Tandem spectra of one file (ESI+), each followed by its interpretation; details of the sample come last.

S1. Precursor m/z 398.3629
86.097 20
352.358 999 C23H46NO+ (CH2O2 lost)
353.361 163
398.363 326 precursor
Which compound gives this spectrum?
C24H48NO3+; most likely C24H47NO3 as [M+H]+. No structure assigned. Likely class: Carboxylic acids and derivatives. Confidence 0.97. It comes off at 22.9 min.

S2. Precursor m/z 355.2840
69.070 583
81.070 943 C6H9+
83.086 849 C6H11+
95.086 999 C7H11+
97.101 881 C7H13+
109.101 699 C8H13+
111.117 545 C8H15+
245.226 871 C18H29+
263.237 920 C18H31O+ (C3H8O3 lost)
337.274 540 C21H37O3+ (H2O lost)
Annotation?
[M+H]+ of C21H38O4. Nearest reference: MG 18:2; the fit is partial. Compound class: monoacylglycerol. It comes off at 23.0 min.

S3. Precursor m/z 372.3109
81.070 585 C6H9+
91.058 295
95.086 486 C7H11+
109.102 389 C8H13+
123.117 346 C9H15+
245.226 820 C18H29+
263.237 999 C18H31O+
313.205 479
337.274 507 C21H37O3+ (H2O + NH3 lost)
341.200 324
What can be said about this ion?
Composition C21H42NO4+; not identified further. Confidence 1.00. It comes off at 23.0 min.

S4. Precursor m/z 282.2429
67.055 628 C5H7+
81.070 999 C6H9+
95.086 951 C7H11+
107.086 381 C8H11+
109.101 573 C8H13+
121.101 401 C9H13+
123.117 423 C9H15+
135.117 506 C10H15+
215.179 406 C16H23+ (CH9NO2 lost)
240.269 479
What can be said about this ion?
Composition C17H32NO2+; not identified further. Confidence 1.00. It comes off at 23.0 min.

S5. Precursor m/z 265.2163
67.055 658 C5H7+
81.070 999 C6H9+
95.086 799 C7H11+
109.101 614 C8H13+
123.117 465 C9H15+
135.117 396 C10H15+
137.133 363 C10H17+
215.180 545 C16H23+ (CH6O2 lost)
233.190 581 C16H25O+ (CH4O lost)
265.216 806 precursor
Best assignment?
Composition C17H29O2+; not identified further. Confidence 1.00. It comes off at 23.0 min.

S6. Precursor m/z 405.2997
81.070 164 C6H9+
95.086 160 C7H11+
121.101 168 C9H13+
133.101 153 C10H13+
135.117 160 C10H15+
159.117 136 C12H15+
161.133 128 C12H17+
175.148 138 C13H19+
313.252 525 C22H33O+ (C3H8O3 lost)
405.300 999 precursor
Annotation?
Composition C25H41O4+; not identified further. Likely class: Glycerolipids. Confidence 1.00. It comes off at 23.0 min.

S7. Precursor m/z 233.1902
121.101 94 C9H13+
131.086 102 C10H11+
133.101 120 C10H13+
135.117 153 C10H15+ (C6H10O lost)
145.102 101 C11H13+ (C5H12O lost)
149.133 137 C11H17+ (C5H8O lost)
159.117 107 C12H15+ (C4H10O lost)
215.180 769 C16H23+ (H2O lost)
216.183 90
233.190 999 precursor
Which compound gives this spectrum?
Composition C16H25O+; not identified further. Confidence 1.00. It comes off at 23.0 min.

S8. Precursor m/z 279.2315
67.055 565 C5H7+
81.070 985 C6H9+
95.086 999 C7H11+
109.101 483 C8H13+
121.101 289 C9H13+
123.117 306 C9H15+
135.117 226 C10H15+
149.023 285
243.211 266 C18H27+ (2 H2O lost)
279.232 986 precursor
What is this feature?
Composition C18H31O2+; not identified further. Likely class: Fatty Acyls. Confidence 1.00. It comes off at 23.1 min.

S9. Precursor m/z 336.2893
71.086 67 C5H11+
81.070 89 C6H9+
95.086 70 C7H11+
99.081 62 C6H11O+
179.143 139 C12H19O+
238.217 337 C15H28NO+ (C6H10O lost)
291.231 190 C19H31O2+ (C2H7N lost)
301.290 60
319.301 94
336.291 999 precursor
What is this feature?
Composition C21H38NO2+; not identified further. Confidence 0.91. It comes off at 23.2 min.

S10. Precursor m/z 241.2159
66.086 235
69.070 457 C5H9+
83.086 312 C6H11+
95.086 408 C7H11+
97.102 256 C7H13+
109.101 286 C8H13+
121.101 322 C9H13+
135.117 429
191.179 999 C14H23+ (CH6O2 lost)
209.190 612 C14H25O+ (CH4O lost)
Identity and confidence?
C15H29O2+; most likely C15H28O2 as [M+H]+. No structure assigned. Likely class: Fatty Acyls. Confidence 0.76. It comes off at 23.2 min.

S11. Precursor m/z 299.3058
57.070 116 C4H9+
69.070 179 C5H9+
81.070 138 C6H9+
83.086 254 C6H11+
95.086 171 C7H11+
97.101 236 C7H13+
247.242 206
265.253 156
282.279 999 C18H36NO+ (NH3 lost)
283.283 147
Best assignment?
C18H39N2O+; most likely C18H38N2O as [M+H]+. No structure assigned. Likely class: Fatty Acyls. Confidence 0.88. It comes off at 23.3 min.

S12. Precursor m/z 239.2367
57.070 999 C4H9+
67.055 244 C5H7+
69.070 181 C5H9+
71.086 789 C5H11+
81.070 358 C6H9+
83.086 250 C6H11+
85.102 478 C6H13+
95.086 589 C7H11+
97.101 122 C7H13+
109.101 238 C8H13+
What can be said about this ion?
Composition C16H31O+; not identified further. Confidence 1.00. It comes off at 23.4 min.

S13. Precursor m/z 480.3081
62.061 118 C2H8NO+
104.107 38
265.252 43 C18H33O+
308.294 120 C20H38NO+
339.289 999 C21H39O3+
340.293 91
419.255 42 C21H40O6P+ (C2H7NO lost)
Identity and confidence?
Level 3: LPE 18:1 | C23H46NO7P | [M+H]+. It comes off at 23.4 min.

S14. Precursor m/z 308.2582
64.984 740
67.055 447 C5H7+
81.070 593 C6H9+
93.070 636 C7H9+
95.086 599 C7H11+
107.086 563 C8H11+
121.101 843 C9H13+
135.117 590 C10H15+
149.133 461 C11H17+
291.232 999 C19H31O2+ (NH3 lost)
What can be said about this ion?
Composition C19H34NO2+; not identified further. Confidence 1.00. It comes off at 23.4 min.

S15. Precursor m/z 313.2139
57.034 284 C3H5O+
57.071 999 C4H9+
71.086 968 C5H11+
81.070 333 C6H9+
83.086 365 C6H11+
85.102 618 C6H13+
95.086 535 C7H11+
97.101 218 C7H13+
109.101 310 C8H13+
257.253 227
Best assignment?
Composition C19H30NaO2+; not identified further. Another ion of the same compound would help confirm this. Confidence 0.97. It comes off at 23.4 min.

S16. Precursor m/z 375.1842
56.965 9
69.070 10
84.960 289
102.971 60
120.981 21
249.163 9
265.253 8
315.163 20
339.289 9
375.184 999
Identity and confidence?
Not annotated. It comes off at 23.4 min.

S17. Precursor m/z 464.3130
81.070 120 C6H9+
95.086 114 C7H11+
157.066 127
173.079 185
175.115 94
292.300 999 C20H38N+
310.310 577 C20H40NO+
390.275 101
446.303 327 C23H45NO5P+ (H2O lost)
464.307 593
What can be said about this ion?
[M+H]+ of C23H46NO6P. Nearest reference: LPE O-18:2; the fit is partial. (ether lysophosphatidylethanolamine). It comes off at 23.5 min.

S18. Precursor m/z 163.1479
67.055 127 C5H7+ (C7H12 lost)
79.055 161 C6H7+ (C6H12 lost)
81.070 325 C6H9+ (C6H10 lost)
84.960 230
93.070 242 C7H9+ (C5H10 lost)
95.086 142 C7H11+ (C5H8 lost)
107.086 342 C8H11+ (C4H8 lost)
121.101 352 C9H13+ (C3H6 lost)
135.117 154 C10H15+ (C2H4 lost)
163.148 999 precursor
Annotation?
Composition C12H19+; not identified further. Confidence 1.00. It comes off at 23.5 min.

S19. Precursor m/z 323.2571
81.070 317 C6H9+
93.070 253 C7H9+
95.086 362 C7H11+
109.101 240 C8H13+
121.101 436 C9H13+
135.117 380 C10H15+
149.133 285 C11H17+
163.148 377 C12H19+
201.043 340
291.232 999
What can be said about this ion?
Level 3: related to FA 18:4 ethyl ester, with +H2O (+18.0106 Da). Ion formula C20H35O3+. The scaffold is a hypothesis. It comes off at 23.5 min.

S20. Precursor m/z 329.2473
81.070 137 C6H9+
93.070 123 C7H9+
95.086 123 C7H11+
109.101 119 C8H13+
121.101 126 C9H13+
133.101 112 C10H13+
147.117 103 C11H15+
161.133 109 C12H17+
311.237 112 C22H31O+ (H2O lost)
329.247 999 precursor
Annotation?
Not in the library, but it fragments like FA 22:5 offset by -2.0157 = -H2. That gives C22H32O2 ([M+H]+). Likely change: two fewer hydrogens (one more ring or double bond). The link is tentative. It comes off at 23.5 min.

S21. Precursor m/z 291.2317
95.086 140 C7H11+
109.101 151 C8H13+
121.101 234 C9H13+
135.117 233 C10H15+
149.133 200 C11H17+
163.148 190 C12H19+
175.148 156 C13H19+
241.195 160 C18H25+ (CH6O2 lost)
259.205 198 C18H27O+ (CH4O lost)
291.232 999 precursor
Identity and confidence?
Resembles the [M+H-H2O]+ spectrum of FA 18:3;O (m/z 277.2162); the precursor differs by +CH2. That gives C19H31O2+. Likely change: one more CH2 (methylated form or homolog). The link is tentative. Possibly an in-source product of S19. It comes off at 23.5 min.

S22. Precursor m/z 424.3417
67.055 503 C5H7+
81.070 775 C6H9+
93.070 516 C7H9+
95.086 822 C7H11+
105.070 467 C8H9+
119.086 449 C9H11+
121.101 907 C9H13+
133.101 490 C10H13+
135.117 511 C10H15+
315.268 999 C22H35O+
Annotation?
Composition C25H46NO4+; not identified further. Confidence 1.00. It comes off at 23.5 min.

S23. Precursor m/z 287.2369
71.086 90 C5H11+
105.070 139 C8H9+
117.070 91 C9H9+
131.086 119 C10H11+
157.101 78 C12H13+
161.096 76 C11H13O+
175.112 65 C12H15O+
243.211 84 C18H27+ (C2H4O lost)
269.226 318 C20H29+ (H2O lost)
287.237 999 precursor
What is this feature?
Composition C20H31O+; not identified further. Confidence 1.00. It comes off at 23.6 min.

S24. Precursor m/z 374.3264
81.070 251 C6H9+
83.086 171 C6H11+
95.086 260 C7H11+
109.101 177 C8H13+
121.101 256 C9H13+
135.117 235 C10H15+
247.242 425 C18H31+
265.252 999 C18H33O+
328.220 209
339.289 899 C21H39O3+ (H2O + NH3 lost)
What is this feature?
Level 3: C21H40O4 | [M+NH4]+ | MG 18:1 or isomer. Double-bond position and branching are not determined. It comes off at 23.6 min.

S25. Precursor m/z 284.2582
57.070 460 C4H9+
60.045 389 C2H6NO+
69.070 474 C5H9+
71.086 418 C5H11+
81.070 486 C6H9+
83.086 440 C6H11+
95.086 601 C7H11+
97.101 393 C7H13+
217.195 999 C16H25+ (CH9NO2 lost)
235.205 551
Best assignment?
Composition C17H34NO2+; not identified further. Confidence 0.99. It comes off at 23.6 min.

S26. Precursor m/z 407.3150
81.070 159 C6H9+
95.086 206 C7H11+
105.070 168 C8H9+
121.101 271 C9H13+
133.101 165 C10H13+
203.180 208 C15H23+
217.195 183 C16H25+
297.258 269 C22H33+
315.268 787 C22H35O+ (C3H8O3 lost)
407.316 999 precursor
Best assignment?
Composition C25H43O4+; not identified further. Confidence 1.00. It comes off at 23.7 min.

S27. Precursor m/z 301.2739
57.070 999 C4H9+
71.086 868 C5H11+
81.070 473 C6H9+
83.086 453 C6H11+
85.102 550 C6H13+
95.086 781 C7H11+
97.101 270 C7H13+
109.101 513 C8H13+
123.117 246 C9H15+
239.237 559 C16H31O+ (C2H6O2 lost)
Best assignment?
C18H37O3+; most likely C18H36O3 as [M+H]+. No structure assigned. Confidence 0.99. It comes off at 23.8 min.
Possible structures for C18H36O3 [M+H]+ (probability): 2-Hydroxyethyl palmitate, CCCCCCCCCCCCCCCC(=O)OCCO (50%); 2-hydroxypropyl pentadecanoate, CCCCCCCCCCCCCCC(=O)OCC(C)O (4%); not listed (46%)

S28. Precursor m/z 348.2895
81.070 68 C6H9+
83.086 93 C6H11+
95.086 607 C7H11+
97.101 155 C7H13+
109.101 130 C8H13+
123.117 98 C9H15+
137.132 96 C10H17+
191.107 153 C12H15O2+
221.226 155 C16H29+
317.247 999 C21H33O2+ (CH5N lost)
Which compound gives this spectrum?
Composition C22H38NO2+; not identified further. Confidence 0.98. It comes off at 23.9 min.

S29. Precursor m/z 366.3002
83.086 82 C6H11+
95.086 231 C7H11+
97.101 110 C7H13+
109.101 82 C8H13+
317.248 999 C21H33O2+ (CH7NO lost)
318.252 159
321.123 69
339.221 95
349.274 509 C22H37O3+ (NH3 lost)
350.276 93
Identity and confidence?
C22H40NO3+; most likely C22H36O3 as [M+NH4]+. No structure assigned. Confidence 0.94. It comes off at 23.9 min.

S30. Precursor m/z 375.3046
57.070 36 C4H9+
69.070 186 C5H9+
83.086 53 C6H11+
157.101 38 C12H13+
209.132 35 C16H17+
223.148 43 C17H19+
249.164 180 C19H21+
250.171 104
251.179 138 C19H23+
375.305 999 precursor
Which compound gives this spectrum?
Composition C28H39+; not identified further. Confidence 1.00. It comes off at 23.9 min.

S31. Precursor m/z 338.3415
57.071 205 C4H9+
69.070 239 C5H9+
81.070 193 C6H9+
83.086 369 C6H11+
97.102 354 C7H13+
111.117 195 C8H15+
135.117 194 C10H15+
303.305 235 C22H39+ (H2O + NH3 lost)
321.315 321 C22H41O+ (NH3 lost)
338.342 999 precursor
Identity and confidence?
Composition C22H44NO+; not identified further. Likely class: Fatty Acyls. Confidence 1.00. It comes off at 23.9 min.

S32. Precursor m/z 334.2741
67.055 831 C5H7+
81.070 999 C6H9+
91.055 685 C7H7+
93.070 746 C7H9+
95.086 604 C7H11+
119.086 696 C9H11+
121.101 721 C9H13+
133.101 634 C10H13+
147.117 574 C11H15+
317.248 918 C21H33O2+ (NH3 lost)
Identity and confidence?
Composition C21H36NO2+; not identified further. Confidence 1.00. It comes off at 23.9 min.

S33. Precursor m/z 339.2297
57.071 244 C4H9+
69.070 281 C5H9+
81.070 208 C6H9+
83.086 350 C6H11+
95.086 206 C7H11+
97.101 369 C7H13+
111.117 214 C8H15+
303.305 235
321.315 250
339.230 999 precursor
What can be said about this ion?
Composition C21H32NaO2+; not identified further. Another ion of the same compound would help confirm this. Confidence 0.98. It comes off at 23.9 min.

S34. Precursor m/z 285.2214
131.086 78 C10H11+
159.117 90 C12H15+
173.133 78 C13H17+
183.117 59 C14H15+
185.133 73 C14H17+
201.164 81 C15H21+ (C5H8O lost)
211.148 68 C16H19+ (C4H10O lost)
267.211 364 C20H27+ (H2O lost)
268.214 60
285.221 999 precursor
What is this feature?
Composition C20H29O+; not identified further. Likely class: Fatty Acyls. Confidence 1.00. It comes off at 24.0 min.

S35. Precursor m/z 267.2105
157.101 70 C12H13+
169.101 52 C13H13+ (C7H14 lost)
171.117 74 C13H15+ (C7H12 lost)
183.117 86 C14H15+ (C6H12 lost)
185.133 104 C14H17+ (C6H10 lost)
197.133 60 C15H17+ (C5H10 lost)
199.148 43 C15H19+ (C5H8 lost)
211.148 59 C16H19+ (C4H8 lost)
225.164 51 C17H21+ (C3H6 lost)
267.211 999 precursor
Which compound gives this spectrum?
Composition C20H27+; not identified further. Confidence 1.00. It comes off at 24.0 min.

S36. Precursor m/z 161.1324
67.055 80 C5H7+ (C7H10 lost)
79.055 66 C6H7+ (C6H10 lost)
84.960 74
91.055 719 C7H7+ (C5H10 lost)
95.086 63 C7H11+ (C5H6 lost)
105.070 237 C8H9+ (C4H8 lost)
117.070 436 C9H9+ (C3H8 lost)
119.086 579 C9H11+ (C3H6 lost)
133.101 178 C10H13+ (C2H4 lost)
161.132 999 precursor
What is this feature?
Composition C12H17+; not identified further. Confidence 1.00. It comes off at 24.0 min.

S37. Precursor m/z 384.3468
67.055 171 C5H7+
69.070 180 C5H9+
81.070 214 C6H9+
83.086 175 C6H11+
95.086 201 C7H11+
97.101 253 C7H13+
321.315 258 C22H41O+ (CH5NO2 lost)
338.342 999 C22H44NO+ (CH2O2 lost)
339.217 281
353.196 162
What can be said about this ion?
Composition C23H46NO3+; not identified further. Confidence 1.00. It comes off at 24.0 min.

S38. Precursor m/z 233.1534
91.055 308 C7H7+
117.070 297 C9H9+
141.070 302
157.101 182 C12H13+ (C3H8O2 lost)
159.117 305 C12H15+ (C3H6O2 lost)
173.132 156 C13H17+ (C2H4O2 lost)
183.117 999 C14H15+ (CH6O2 lost)
184.120 113
201.127 533 C14H17O+ (CH4O lost)
233.154 364 precursor
What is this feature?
Composition C15H21O2+; not identified further. Confidence 1.00. It comes off at 24.0 min.

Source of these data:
Source: Pavona decussata
Instrument: ThermoTM Q-ExactiveTM mass spectrometer
Preparation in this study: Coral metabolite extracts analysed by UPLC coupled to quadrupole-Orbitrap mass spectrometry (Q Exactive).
This injection: material: coral
Project: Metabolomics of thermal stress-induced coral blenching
